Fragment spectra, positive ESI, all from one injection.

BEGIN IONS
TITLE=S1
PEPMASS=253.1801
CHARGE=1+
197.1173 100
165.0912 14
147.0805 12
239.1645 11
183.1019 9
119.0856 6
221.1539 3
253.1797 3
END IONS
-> Likely formula C15H24O3 ([M+H]+, ion C15H25O3+). Estimated probability 0.92. It comes off at 350 s.
Peaks: m/z 253.1797 precursor; m/z 239.1645 C14H23O3+ (CH2 lost); m/z 197.1173 C11H17O3+ (C4H8 lost); m/z 183.1019 C10H15O3+ (C5H10 lost); m/z 165.0912 C10H13O2+ (C5H12O lost); m/z 119.0856 C9H11+ (C6H14O3 lost)

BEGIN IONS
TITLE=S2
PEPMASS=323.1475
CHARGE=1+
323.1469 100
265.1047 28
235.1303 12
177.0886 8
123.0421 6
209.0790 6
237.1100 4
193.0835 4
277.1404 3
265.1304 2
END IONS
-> Likely formula C15H24O6 ([M+Na]+, ion C15H24NaO6+). Estimated probability 0.97. It comes off at 466 s.
Peaks: m/z 323.1469 precursor; m/z 277.1404 C14H22NaO4+ (CH2O2 lost); m/z 265.1047 C12H18NaO5+ (C3H6O lost); m/z 237.1100 C11H18NaO4+ (C4H6O2 lost); m/z 235.1303 C12H20NaO3+ (C3H4O3 lost); m/z 209.0790 C9H14NaO4+ (C6H10O2 lost); m/z 193.0835 C9H14NaO3+ (C6H10O3 lost); m/z 177.0886 C9H14NaO2+ (C6H10O4 lost); m/z 123.0421 C5H8NaO2+

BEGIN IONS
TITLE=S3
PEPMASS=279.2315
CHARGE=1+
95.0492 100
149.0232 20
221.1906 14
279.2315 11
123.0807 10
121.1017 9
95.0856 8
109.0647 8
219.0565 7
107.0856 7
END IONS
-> Composition C18H31O2+; not identified further. Estimated probability 0.92. It comes off at 368 s.
Peaks: m/z 279.2315 precursor; m/z 221.1906 C15H25O+ (C3H6O lost); m/z 123.0807 C8H11O+ (C10H20O lost); m/z 121.1017 C9H13+ (C9H18O2 lost); m/z 109.0647 C7H9O+ (C11H22O lost); m/z 107.0856 C8H11+ (C10H20O2 lost); m/z 95.0856 C7H11+ (C11H20O2 lost); m/z 95.0492 C6H7O+ (C12H24O lost)

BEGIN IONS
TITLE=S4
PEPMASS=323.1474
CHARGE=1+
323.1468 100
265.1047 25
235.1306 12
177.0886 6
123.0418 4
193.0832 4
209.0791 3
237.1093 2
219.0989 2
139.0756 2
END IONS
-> Likely formula C15H24O6 ([M+Na]+, ion C15H24NaO6+). Estimated probability 0.96. It comes off at 441 s.
Peaks: m/z 323.1468 precursor; m/z 265.1047 C12H18NaO5+ (C3H6O lost); m/z 237.1093 C11H18NaO4+ (C4H6O2 lost); m/z 235.1306 C12H20NaO3+ (C3H4O3 lost); m/z 219.0989 C11H16NaO3+ (C4H8O3 lost); m/z 209.0791 C9H14NaO4+ (C6H10O2 lost); m/z 193.0832 C9H14NaO3+ (C6H10O3 lost); m/z 177.0886 C9H14NaO2+ (C6H10O4 lost); m/z 139.0756 C8H11O2+ (C7H13NaO4 lost); m/z 123.0418 C5H8NaO2+

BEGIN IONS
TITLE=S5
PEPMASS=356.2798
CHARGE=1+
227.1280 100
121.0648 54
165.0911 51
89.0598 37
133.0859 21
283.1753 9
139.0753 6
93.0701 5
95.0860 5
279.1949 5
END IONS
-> Composition C20H38NO4+; not identified further. Estimated probability 1.00. It comes off at 360 s.
Peaks: m/z 279.1949 C17H27O3+ (C3H11NO lost); m/z 227.1280 C12H19O4+ (C8H19N lost); m/z 165.0911 C10H13O2+ (C10H25NO2 lost); m/z 139.0753 C8H11O2+; m/z 121.0648 C8H9O+; m/z 95.0860 C7H11+; m/z 93.0701 C7H9+

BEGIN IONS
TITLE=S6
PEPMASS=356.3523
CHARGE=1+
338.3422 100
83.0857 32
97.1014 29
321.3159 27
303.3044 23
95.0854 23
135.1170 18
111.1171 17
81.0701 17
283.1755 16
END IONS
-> Composition C22H46NO2+; not identified further. Estimated probability 1.00. It comes off at 393 s.
Peaks: m/z 338.3422 C22H44NO+ (H2O lost); m/z 321.3159 C22H41O+ (H2O + NH3 lost); m/z 303.3044 C22H39+ (2 H2O + NH3 lost); m/z 135.1170 C10H15+; m/z 111.1171 C8H15+; m/z 97.1014 C7H13+; m/z 95.0854 C7H11+; m/z 83.0857 C6H11+; m/z 81.0701 C6H9+

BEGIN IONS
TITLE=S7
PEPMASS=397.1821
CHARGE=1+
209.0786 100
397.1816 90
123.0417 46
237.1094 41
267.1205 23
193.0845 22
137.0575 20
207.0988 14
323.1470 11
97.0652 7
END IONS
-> Likely formula C18H30O8 ([M+Na]+, ion C18H30NaO8+). Estimated probability 0.97. It comes off at 437 s.
Peaks: m/z 397.1816 precursor; m/z 323.1470 C15H24NaO6+ (C3H6O2 lost); m/z 267.1205 C12H20NaO5+ (C6H10O3 lost); m/z 237.1094 C11H18NaO4+ (C7H12O4 lost); m/z 209.0786 C9H14NaO4+ (C9H16O4 lost); m/z 207.0988 C10H16NaO3+ (C8H14O5 lost); m/z 193.0845 C9H14NaO3+; m/z 137.0575 C6H10NaO2+; m/z 123.0417 C5H8NaO2+; m/z 97.0652 C6H9O+

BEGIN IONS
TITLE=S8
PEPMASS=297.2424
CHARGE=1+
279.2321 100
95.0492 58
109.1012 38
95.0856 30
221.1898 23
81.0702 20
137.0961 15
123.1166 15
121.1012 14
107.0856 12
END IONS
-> Composition C18H33O3+; not identified further. Estimated probability 0.98. It comes off at 352 s.
Peaks: m/z 279.2321 C18H31O2+ (H2O lost); m/z 221.1898 C15H25O+ (C3H8O2 lost); m/z 137.0961 C9H13O+ (C9H20O2 lost); m/z 123.1166 C9H15+ (C9H18O3 lost); m/z 121.1012 C9H13+ (C9H20O3 lost); m/z 109.1012 C8H13+ (C10H20O3 lost); m/z 107.0856 C8H11+ (C10H22O3 lost); m/z 95.0856 C7H11+; m/z 95.0492 C6H7O+; m/z 81.0702 C6H9+

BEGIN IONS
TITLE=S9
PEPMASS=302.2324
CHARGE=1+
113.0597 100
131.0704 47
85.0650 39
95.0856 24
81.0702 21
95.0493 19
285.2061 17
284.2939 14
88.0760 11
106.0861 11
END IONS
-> Likely formula C16H28O4 ([M+NH4]+, ion C16H32NO4+). Estimated probability 0.98. It comes off at 345 s.
Peaks: m/z 285.2061 C16H29O4+ (NH3 lost); m/z 131.0704 C6H11O3+ (C10H21NO lost); m/z 113.0597 C6H9O2+ (C10H23NO2 lost); m/z 95.0856 C7H11+; m/z 95.0493 C6H7O+; m/z 85.0650 C5H9O+; m/z 81.0702 C6H9+

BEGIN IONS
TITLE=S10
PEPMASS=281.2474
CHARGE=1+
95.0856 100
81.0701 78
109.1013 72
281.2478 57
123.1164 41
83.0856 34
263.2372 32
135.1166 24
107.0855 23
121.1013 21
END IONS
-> Composition C18H33O2+; not identified further. Estimated probability 1.00. It comes off at 346 s.
Peaks: m/z 281.2478 precursor; m/z 263.2372 C18H31O+ (H2O lost); m/z 135.1166 C10H15+ (C8H18O2 lost); m/z 123.1164 C9H15+ (C9H18O2 lost); m/z 121.1013 C9H13+ (C9H20O2 lost); m/z 109.1013 C8H13+ (C10H20O2 lost); m/z 107.0855 C8H11+ (C10H22O2 lost); m/z 95.0856 C7H11+ (C11H22O2 lost); m/z 83.0856 C6H11+ (C12H22O2 lost); m/z 81.0701 C6H9+

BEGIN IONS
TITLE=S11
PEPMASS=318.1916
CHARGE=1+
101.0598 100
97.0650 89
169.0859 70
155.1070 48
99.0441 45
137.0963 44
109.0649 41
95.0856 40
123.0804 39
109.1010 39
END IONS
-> Composition C15H28NO6+; not identified further. Estimated probability 0.94. It comes off at 368 s.
Peaks: m/z 169.0859 C9H13O3+ (C6H15NO3 lost); m/z 155.1070 C9H15O2+ (C6H13NO4 lost); m/z 137.0963 C9H13O+ (C6H15NO5 lost); m/z 123.0804 C8H11O+ (C7H17NO5 lost); m/z 109.1010 C8H13+; m/z 109.0649 C7H9O+; m/z 101.0598 C5H9O2+; m/z 99.0441 C5H7O2+; m/z 97.0650 C6H9O+; m/z 95.0856 C7H11+

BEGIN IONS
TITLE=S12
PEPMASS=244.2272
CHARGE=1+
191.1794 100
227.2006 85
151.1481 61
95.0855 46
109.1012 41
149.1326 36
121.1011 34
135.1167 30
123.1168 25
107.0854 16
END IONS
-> Composition C14H30NO2+; not identified further. Estimated probability 1.00. It comes off at 342 s.
Peaks: m/z 227.2006 C14H27O2+ (NH3 lost); m/z 191.1794 C14H23+ (2 H2O + NH3 lost); m/z 151.1481 C11H19+ (C3H11NO2 lost); m/z 149.1326 C11H17+ (C3H13NO2 lost); m/z 123.1168 C9H15+ (C5H15NO2 lost); m/z 121.1011 C9H13+ (C5H17NO2 lost); m/z 109.1012 C8H13+ (C6H17NO2 lost); m/z 107.0854 C8H11+ (C6H19NO2 lost); m/z 95.0855 C7H11+ (C7H19NO2 lost)

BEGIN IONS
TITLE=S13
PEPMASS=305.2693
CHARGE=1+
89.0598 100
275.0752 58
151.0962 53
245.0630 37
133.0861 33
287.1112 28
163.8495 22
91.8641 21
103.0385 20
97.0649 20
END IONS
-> Composition C17H37O4+; not identified further. Another ion of the same compound would help confirm this. Estimated probability 0.95. It comes off at 370 s.
Peaks: m/z 151.0962 C6H15O4+ (C11H22 lost); m/z 103.0385 C4H7O3+; m/z 97.0649 C6H9O+

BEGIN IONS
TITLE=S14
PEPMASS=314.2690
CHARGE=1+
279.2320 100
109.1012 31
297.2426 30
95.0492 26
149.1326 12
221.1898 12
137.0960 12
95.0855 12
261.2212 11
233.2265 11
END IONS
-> Composition C18H36NO3+; not identified further. Estimated probability 1.00. It comes off at 354 s.
Peaks: m/z 297.2426 C18H33O3+ (NH3 lost); m/z 279.2320 C18H31O2+ (H2O + NH3 lost); m/z 261.2212 C18H29O+ (2 H2O + NH3 lost); m/z 233.2265 C17H29+ (CH7NO3 lost); m/z 221.1898 C15H25O+ (C3H11NO2 lost); m/z 149.1326 C11H17+ (C7H19NO3 lost); m/z 137.0960 C9H13O+ (C9H23NO2 lost); m/z 109.1012 C8H13+; m/z 95.0855 C7H11+; m/z 95.0492 C6H7O+

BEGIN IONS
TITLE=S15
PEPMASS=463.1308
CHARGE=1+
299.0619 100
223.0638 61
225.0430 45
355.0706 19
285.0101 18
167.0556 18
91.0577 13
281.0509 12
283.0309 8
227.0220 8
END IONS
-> Level 2: C23H25F3N2O5S | [M+H-2H2O]+ | c1(N2CC(C)N(S(=O)(=O)c3cccc4c3CC(C(=O)O)C4)C(C)C2)ccc(OC(F)(F)F)cc1. It comes off at 372 s.
Peaks: m/z 355.0706 C19H13F2N2OS+ (C4H9FO2 lost); m/z 299.0619 C16H9F2N2O2+ (C7H13FOS lost); m/z 91.0577 C4H11S+

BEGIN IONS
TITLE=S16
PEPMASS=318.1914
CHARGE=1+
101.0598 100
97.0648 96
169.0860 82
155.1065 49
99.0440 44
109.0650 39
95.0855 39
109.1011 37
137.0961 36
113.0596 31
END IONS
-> Composition C15H28NO6+; not identified further. Estimated probability 0.94. It comes off at 391 s.
Peaks: m/z 169.0860 C9H13O3+ (C6H15NO3 lost); m/z 155.1065 C9H15O2+ (C6H13NO4 lost); m/z 137.0961 C9H13O+ (C6H15NO5 lost); m/z 113.0596 C6H9O2+; m/z 109.1011 C8H13+; m/z 109.0650 C7H9O+; m/z 101.0598 C5H9O2+; m/z 99.0440 C5H7O2+; m/z 97.0648 C6H9O+; m/z 95.0855 C7H11+

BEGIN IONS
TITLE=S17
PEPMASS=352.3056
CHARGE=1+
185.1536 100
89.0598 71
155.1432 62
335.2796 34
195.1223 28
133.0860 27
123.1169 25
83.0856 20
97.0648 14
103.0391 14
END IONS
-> Likely formula C18H38O5 ([M+NH4]+, ion C18H42NO5+). Estimated probability 0.96. It comes off at 361 s.
Peaks: m/z 335.2796 C18H39O5+ (NH3 lost); m/z 195.1223 C8H19O5+ (C10H23N lost); m/z 185.1536 C11H21O2+ (C7H21NO3 lost); m/z 155.1432 C10H19O+ (C8H23NO4 lost); m/z 123.1169 C9H15+; m/z 103.0391 C4H7O3+; m/z 97.0648 C6H9O+; m/z 83.0856 C6H11+
Structure candidates for C18H38O5 [M+NH4]+, most likely first: 2-[2-[2-(2-decoxyethoxy)ethoxy]ethoxy]ethanol, CCCCCCCCCCOCCOCCOCCOCCO, p=10%; something else, p=90%

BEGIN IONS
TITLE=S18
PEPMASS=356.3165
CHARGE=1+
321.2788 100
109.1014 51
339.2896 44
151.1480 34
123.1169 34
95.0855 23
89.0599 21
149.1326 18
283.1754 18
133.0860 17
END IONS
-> Likely formula C21H38O3 ([M+NH4]+, ion C21H42NO3+). Estimated probability 0.95. It comes off at 369 s.
Peaks: m/z 339.2896 C21H39O3+ (NH3 lost); m/z 321.2788 C21H37O2+ (H2O + NH3 lost); m/z 151.1480 C11H19+; m/z 149.1326 C11H17+; m/z 123.1169 C9H15+; m/z 109.1014 C8H13+; m/z 95.0855 C7H11+

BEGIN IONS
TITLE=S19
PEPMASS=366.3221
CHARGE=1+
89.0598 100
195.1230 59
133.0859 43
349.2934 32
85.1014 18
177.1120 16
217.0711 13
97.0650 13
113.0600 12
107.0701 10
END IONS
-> Likely formula C19H40O5 ([M+NH4]+, ion C19H44NO5+). Estimated probability 0.97. It comes off at 370 s.
Peaks: m/z 195.1230 C8H19O5+ (C11H25N lost); m/z 113.0600 C6H9O2+; m/z 107.0701 C4H11O3+; m/z 97.0650 C6H9O+; m/z 85.1014 C6H13+
Structure candidates for C19H40O5 [M+NH4]+, most likely first: 2-[2-[2-(2-undecoxyethoxy)ethoxy]ethoxy]ethanol, CCCCCCCCCCCOCCOCCOCCOCCO, p=49%; something else, p=51%

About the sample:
Acquired on: Q Exactive
Study design: Non-targeted metabolomics of dissolved organic matter extracted from seawater of a Patagonian fjord. Samples were taken at several stations and depths.
Run type: blank
Study: DOM - Patagonia Fjord
